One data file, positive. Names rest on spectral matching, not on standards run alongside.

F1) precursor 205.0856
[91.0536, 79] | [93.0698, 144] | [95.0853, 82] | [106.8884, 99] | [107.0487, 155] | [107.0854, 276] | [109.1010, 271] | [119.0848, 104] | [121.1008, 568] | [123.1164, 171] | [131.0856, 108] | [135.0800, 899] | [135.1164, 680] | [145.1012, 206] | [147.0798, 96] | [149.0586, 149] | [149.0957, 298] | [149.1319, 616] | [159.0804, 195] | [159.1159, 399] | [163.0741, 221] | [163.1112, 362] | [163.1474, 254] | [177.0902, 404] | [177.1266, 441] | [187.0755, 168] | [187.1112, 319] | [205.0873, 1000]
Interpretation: Composition C12H13O3+; not identified further. (p = 0.94). It comes off at 28.6 min.
Peak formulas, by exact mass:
  91.0536 = C7H7+
  93.0698 = C7H9+
  107.0487 = C7H7O+ loss of C5H6O2
  107.0854 = C8H11+ loss of C4H2O3
  119.0848 = C9H11+ loss of C3H2O3
  121.1008 = C9H13+ loss of C3O3
  131.0856 = C10H11+ loss of C2H2O3
  135.0800 = C9H11O+ loss of C3H2O2
  147.0798 = C10H11O+ loss of C2H2O2
  149.0586 = C9H9O2+ loss of C3H4O
  149.0957 = C10H13O+ loss of C2O2
  159.0804 = C11H11O+ loss of CH2O2
  163.0741 = C10H11O2+ loss of C2H2O
  177.0902 = C11H13O2+ loss of CO
  187.0755 = C12H11O2+ loss of H2O
  205.0873 = C12H13O3+ precursor

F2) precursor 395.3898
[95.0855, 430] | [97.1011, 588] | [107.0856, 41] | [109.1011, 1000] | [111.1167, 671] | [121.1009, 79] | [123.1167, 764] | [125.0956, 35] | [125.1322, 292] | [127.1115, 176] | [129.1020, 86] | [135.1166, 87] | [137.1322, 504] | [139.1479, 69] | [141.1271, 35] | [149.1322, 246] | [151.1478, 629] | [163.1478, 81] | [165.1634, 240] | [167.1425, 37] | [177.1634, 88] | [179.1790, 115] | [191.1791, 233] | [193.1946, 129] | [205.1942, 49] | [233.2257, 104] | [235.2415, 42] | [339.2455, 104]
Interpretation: C26H51O2+; most likely C26H50O2 as [M+H]+. No structure assigned. (p = 0.80). It comes off at 30.5 min.
Peak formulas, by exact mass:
  95.0855 = C7H11+
  97.1011 = C7H13+
  107.0856 = C8H11+
  109.1011 = C8H13+
  111.1167 = C8H15+
  121.1009 = C9H13+
  123.1167 = C9H15+
  125.1322 = C9H17+
  127.1115 = C8H15O+
  135.1166 = C10H15+
  137.1322 = C10H17+
  139.1479 = C10H19+
  149.1322 = C11H17+
  151.1478 = C11H19+
  163.1478 = C12H19+
  165.1634 = C12H21+
  177.1634 = C13H21+
  179.1790 = C13H23+
  191.1791 = C14H23+
  193.1946 = C14H25+
  205.1942 = C15H25+
  235.2415 = C17H31+

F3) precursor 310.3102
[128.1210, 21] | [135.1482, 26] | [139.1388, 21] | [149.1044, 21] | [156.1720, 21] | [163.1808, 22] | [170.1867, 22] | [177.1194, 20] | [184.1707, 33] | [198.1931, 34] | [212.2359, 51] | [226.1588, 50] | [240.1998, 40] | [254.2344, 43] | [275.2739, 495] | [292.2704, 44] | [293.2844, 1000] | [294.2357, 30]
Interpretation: Composition C20H40NO+; not identified further. (p = 0.94). It comes off at 31.5 min.
Peak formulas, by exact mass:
  212.2359 = C14H30N+ loss of C6H10O
  275.2739 = C20H35+ loss of H2O + NH3
  293.2844 = C20H37O+ loss of NH3

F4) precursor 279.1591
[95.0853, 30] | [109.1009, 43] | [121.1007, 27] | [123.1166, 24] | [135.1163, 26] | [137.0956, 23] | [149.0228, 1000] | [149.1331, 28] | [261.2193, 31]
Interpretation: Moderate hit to Dibutyl phthalate, O=C(OCCCC)c1ccccc1C(=O)OCCCC; C16H22O4 as [M+H]+. The formula is firmer than the structure. Compound class: Benzene and substituted derivatives. It comes off at 31.1 min.
Peak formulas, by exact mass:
  95.0853 = C7H11+
  109.1009 = C8H13+
  121.1007 = C9H13+
  123.1166 = C9H15+
  135.1163 = C10H15+
  137.0956 = C9H13O+
  149.0228 = C8H5O3+

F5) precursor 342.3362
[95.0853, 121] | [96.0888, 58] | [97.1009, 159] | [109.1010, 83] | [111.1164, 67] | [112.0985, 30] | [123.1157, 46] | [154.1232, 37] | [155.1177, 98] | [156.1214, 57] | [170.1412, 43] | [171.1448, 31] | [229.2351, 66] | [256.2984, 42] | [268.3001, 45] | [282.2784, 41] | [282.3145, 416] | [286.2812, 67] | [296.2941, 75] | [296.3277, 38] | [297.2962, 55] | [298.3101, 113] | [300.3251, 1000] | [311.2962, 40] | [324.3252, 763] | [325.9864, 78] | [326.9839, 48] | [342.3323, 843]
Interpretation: C21H44NO2+; most likely C21H43NO2 as [M+H]+. No structure assigned. (p = 0.93). It comes off at 30.0 min.
Peak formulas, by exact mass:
  95.0853 = C7H11+
  97.1009 = C7H13+
  109.1010 = C8H13+
  111.1164 = C8H15+
  123.1157 = C9H15+
  256.2984 = C17H38N+ loss of C4H6O2
  268.3001 = C18H38N+ loss of C3H6O2
  282.2784 = C18H36NO+ loss of C3H8O
  282.3145 = C19H40N+ loss of C2H4O2
  296.2941 = C19H38NO+ loss of C2H6O
  298.3101 = C19H40NO+ loss of C2H4O
  300.3251 = C19H42NO+ loss of C2H2O
  324.3252 = C21H42NO+ loss of H2O
  342.3323 = C21H44NO2+ precursor

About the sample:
Organism or sample type: Homo sapiens
MS platform: LTQ Orbitrap Velos
Treatment: icMERS-CoV infection
Method: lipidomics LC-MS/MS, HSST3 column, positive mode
Material: primary lung fibroblasts
Time: 36 h
Study: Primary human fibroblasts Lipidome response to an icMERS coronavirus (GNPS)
